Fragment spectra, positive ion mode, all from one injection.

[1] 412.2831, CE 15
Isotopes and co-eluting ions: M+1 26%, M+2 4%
large: m/z 105.070 [C8H9+] / 119.086 [C9H11+] / 131.086 [C10H11+] / 133.102 [C10H13+] / 143.086 [C11H11+] / 145.102 / 157.101 [C12H13+] / 159.117 [C12H15+] / 169.100 / 171.117 [C13H15+] / 183.117 [C14H15+] / 185.133 [C14H17+] / 199.148 [C15H19+] / 209.132 [C16H17+] / 227.142 [C16H19O+] / 319.241 [C24H31+ loss of C2H7NO3] / 337.248 / 337.256 / 412.280
medium: m/z 158.082 [C7H12NO3+] / 225.163 [C17H21+] / 295.241 [C22H31+]
-> Tentative composition C26H38NO3+. Eluted at 380 s.

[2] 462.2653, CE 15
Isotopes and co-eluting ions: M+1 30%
large: m/z 105.071 [C8H9+] / 119.084 / 126.022 [C2H8NO3S+] / 143.085 [C11H11+] / 145.101 [C11H13+] / 157.101 [C12H13+] / 159.117 [C12H15+] / 171.116 [C13H15+] / 183.117 [C14H15+] / 185.133 [C14H17+] / 199.148 [C15H19+] / 209.133 [C16H17+] / 227.143 [C16H19O+] / 319.242 [C24H31+] / 337.253 [C24H33O+] / 462.265 [C26H40NO4S+ precursor]
medium: m/z 131.085 / 208.063 [C7H14NO4S+] / 209.129 / 211.147 [C16H19+] / 213.166 / 227.179 [C17H23+]
-> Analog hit: Taurodeoxycholic acid | CC(CCC(=O)NCCS(=O)(=O)O)C1CCC2C3CCC4CC(O)CCC4(C)C3CC(O)C12C | [M+H-2H2O]+ | delta -2.0157 | -H2. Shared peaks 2, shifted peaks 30. That gives C26H40NO4S+. The scaffold is a hypothesis. Eluted at 356 s.

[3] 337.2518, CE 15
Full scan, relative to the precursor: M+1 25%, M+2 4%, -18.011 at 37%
large: m/z 183.116 [C14H15+] / 209.133 [C16H17+] / 319.241 [C24H31+ loss of H2O] / 337.250 [C24H33O+ precursor]
medium: m/z 129.067 / 141.069 [C11H9+] / 143.085 [C11H11+] / 145.102 [C11H13+] / 155.085 [C12H11+] / 157.101 [C12H13+] / 167.088 / 168.094 [C13H12+•] / 169.102 [C13H13+] / 171.117 [C13H15+] / 179.085 [C14H11+] / 194.109 [C15H14+•] / 197.133 [C15H17+] / 199.147 / 210.138 / 211.146 / 223.145 / 227.145
-> Composition C24H33O+; not identified further. Possibly formed in the source. Eluted at 385 s.

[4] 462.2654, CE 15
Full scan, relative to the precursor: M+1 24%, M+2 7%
large: m/z 126.022 [C2H8NO3S+] / 145.101 [C11H13+] / 157.101 [C12H13+] / 159.117 [C12H15+] / 171.117 [C13H15+] / 185.131 / 199.147 [C15H19+] / 209.132 [C16H17+] / 213.164 [C16H21+] / 227.143 [C16H19O+] / 319.242 [C24H31+] / 337.253 [C24H33O+] / 462.265 [C26H40NO4S+ precursor]
medium: m/z 105.070 [C8H9+] / 119.086 [C9H11+] / 131.086 [C10H11+] / 143.086 [C11H11+] / 183.118 [C14H15+] / 208.063 [C7H14NO4S+] / 211.149 [C16H19+] / 225.163 [C17H21+] / 227.180 [C17H23+]
-> Tentative composition C26H40NO4S+. Eluted at 339 s.

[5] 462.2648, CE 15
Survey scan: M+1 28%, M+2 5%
large: m/z 105.070 [C8H9+] / 119.085 [C9H11+] / 126.022 [C2H8NO3S+] / 131.085 [C10H11+] / 133.101 [C10H13+] / 143.085 [C11H11+] / 145.101 [C11H13+] / 157.101 [C12H13+] / 159.117 [C12H15+] / 171.117 [C13H15+] / 183.117 [C14H15+] / 185.133 [C14H17+] / 208.064 [C7H14NO4S+] / 209.132 [C16H17+] / 213.164 [C16H21+] / 227.143 [C16H19O+] / 319.241 [C24H31+] / 337.252 [C24H33O+] / 462.265 [C26H40NO4S+ precursor]
medium: m/z 169.102 [C13H13+] / 173.132 [C13H17+] / 227.179 [C17H23+]
-> Tentative composition C26H40NO4S+. Eluted at 386 s.

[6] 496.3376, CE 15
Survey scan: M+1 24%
large: m/z 126.022 / 184.073 [C5H15NO4P+] / 462.265
medium: m/z 104.107 [C5H14NO+] / 105.070 [C8H9+] / 119.085 [C9H11+] / 125.000 [C2H6O4P+] / 143.086 [C11H11+] / 145.101 [C11H13+] / 147.117 [C11H15+] / 157.102 [C12H13+] / 159.117 [C12H15+] / 185.133 [C14H17+] / 199.148 [C15H19+] / 209.133 [C16H17+] / 213.163 [C16H21+] / 319.242 [C17H36O3P+] / 335.236 [C17H36O4P+] / 337.252 [C17H38O4P+] / 355.262 [C17H40O5P+] / 480.276 / 496.339 [C24H51NO7P+ precursor]
-> LPC 16:0, C24H50NO7P, [M+H]+; lysophosphatidylcholine by its class-specific fragments. Eluted at 300 s.

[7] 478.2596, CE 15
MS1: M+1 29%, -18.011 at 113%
large: m/z 126.022 [C2H8NO3S+] / 143.085 [C11H11+] / 145.102 [C11H13+] / 169.100 [C13H13+] / 183.117 [C14H15+] / 199.146 / 209.132 [C16H17+] / 211.148 [C16H19+] / 225.165 [C17H21+] / 227.143 [C16H19O+] / 317.225 [C24H29+] / 335.236 [C24H31O+] / 337.252 [C24H33O+] / 353.247 [C24H33O2+] / 460.250 [C26H38NO4S+ loss of H2O]
medium: m/z 105.071 / 133.100 [C10H13+] / 157.102 [C12H13+] / 159.117 [C12H15+] / 197.131 / 208.064 [C7H14NO4S+] / 319.239
-> Composition C26H40NO5S+; not identified further. Class: Steroids and steroid derivatives. Eluted at 369 s.

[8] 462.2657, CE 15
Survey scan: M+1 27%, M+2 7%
large: m/z 126.022 [C2H8NO3S+] / 145.101 [C11H13+] / 157.101 [C12H13+] / 159.117 [C12H15+] / 183.117 [C14H15+] / 185.132 [C14H17+] / 199.148 [C15H19+] / 209.132 [C16H17+] / 227.143 [C16H19O+] / 319.241 [C24H31+] / 337.252 [C24H33O+] / 462.265 [C26H40NO4S+ precursor]
medium: m/z 105.070 [C8H9+] / 119.086 [C9H11+] / 131.086 [C10H11+] / 133.101 [C10H13+] / 143.085 [C11H11+] / 171.117 [C13H15+] / 208.064 [C7H14NO4S+] / 213.164 [C16H21+] / 227.179 [C17H23+] / 338.255
-> Level 3: related to the [M+H-2H2O]+ ion of Taurodeoxycholic acid, CC(CCC(=O)NCCS(=O)(=O)O)C1CCC2C3CCC4CC(O)CCC4(C)C3CC(O)C12C, with -H2 (-2.0157 Da). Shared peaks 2, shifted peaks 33. That gives C26H40NO4S+. The scaffold is a hypothesis. Eluted at 304 s.

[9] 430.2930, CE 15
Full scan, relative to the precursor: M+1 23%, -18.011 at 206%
large: m/z 105.070 [C8H9+] / 119.086 [C9H11+] / 131.085 [C10H11+] / 157.101 [C12H13+] / 159.117 [C12H15+] / 183.117 [C14H15+] / 185.134 / 199.148 [C15H19+] / 209.132 [C16H17+] / 211.150 / 213.163 [C16H21+] / 223.148 [C17H19+] / 225.163 [C17H21+] / 227.143 [C16H19O+] / 319.240 [C24H31+] / 337.252 [C24H33O+ loss of C2H7NO3] / 338.255 / 412.277 / 412.285 [C26H38NO3+ loss of H2O] / 413.289
medium: m/z 133.102 [C10H13+] / 171.116 [C13H15+]
-> Composition C26H40NO4+; not identified further. Class: Steroids and steroid derivatives. Eluted at 364 s.

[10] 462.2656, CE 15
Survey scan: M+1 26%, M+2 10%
large: m/z 126.022 [C2H8NO3S+] / 145.101 [C11H13+] / 157.101 [C12H13+] / 159.117 [C12H15+] / 185.133 [C14H17+] / 199.148 [C15H19+] / 209.133 [C16H17+] / 227.143 [C16H19O+] / 319.241 [C24H31+] / 337.251 [C24H33O+] / 462.266 [C26H40NO4S+ precursor]
medium: m/z 105.070 [C8H9+] / 119.086 [C9H11+] / 133.101 [C10H13+] / 143.086 [C11H11+] / 171.117 [C13H15+] / 183.117 [C14H15+] / 208.064 [C7H14NO4S+] / 211.148 [C16H19+] / 213.163 [C16H21+] / 227.179 [C17H23+] / 338.255
-> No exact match. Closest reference: Taurodeoxycholic acid, CC(CCC(=O)NCCS(=O)(=O)O)C1CCC2C3CCC4CC(O)CCC4(C)C3CC(O)C12C ([M+H-2H2O]+ 464.2829), shifted by -2.0157 (-H2). 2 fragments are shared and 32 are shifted. That gives C26H40NO4S+. The link is tentative. Eluted at 401 s.

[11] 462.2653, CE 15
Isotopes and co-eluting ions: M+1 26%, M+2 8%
large: m/z 105.070 [C8H9+] / 126.022 [C2H8NO3S+] / 145.101 [C11H13+] / 157.101 [C12H13+] / 159.117 [C12H15+] / 171.117 [C13H15+] / 183.117 [C14H15+] / 185.132 [C14H17+] / 199.148 [C15H19+] / 209.132 [C16H17+] / 213.164 [C16H21+] / 227.143 [C16H19O+] / 319.242 [C24H31+] / 337.252 [C24H33O+] / 462.265 [C26H40NO4S+ precursor]
medium: m/z 119.086 [C9H11+] / 131.085 [C10H11+] / 133.101 [C10H13+] / 143.085 [C11H11+] / 208.063 [C7H14NO4S+] / 211.148 [C16H19+] / 225.163 [C17H21+]
-> Level 3: related to the [M+H-2H2O]+ ion of Taurodeoxycholic acid, CC(CCC(=O)NCCS(=O)(=O)O)C1CCC2C3CCC4CC(O)CCC4(C)C3CC(O)C12C, with -H2 (-2.0157 Da). (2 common, 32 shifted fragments) That gives C26H40NO4S+. Treat the relationship as a lead only. Eluted at 321 s.

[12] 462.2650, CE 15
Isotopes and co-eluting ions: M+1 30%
large: m/z 105.070 [C8H9+] / 108.013 / 119.085 [C9H11+] / 126.022 [C2H8NO3S+] / 159.114 / 159.118 / 171.116 / 173.136 [C10H21S+] / 183.115 / 185.133 [C14H17+] / 208.064 [C7H14NO4S+] / 209.133 [C16H17+] / 211.149 [C16H19+] / 227.143 [C16H19O+] / 227.180 [C17H23+] / 319.241 [C24H31+] / 337.250 / 462.266 [C26H40NO4S+ precursor]
medium: m/z 133.103 / 135.117 [C10H15+] / 169.102 [C13H13+] / 199.146
-> Tentative composition C26H40NO4S+. Eluted at 419 s.

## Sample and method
Mass spectrometer: Waters SYNAPT G2-S
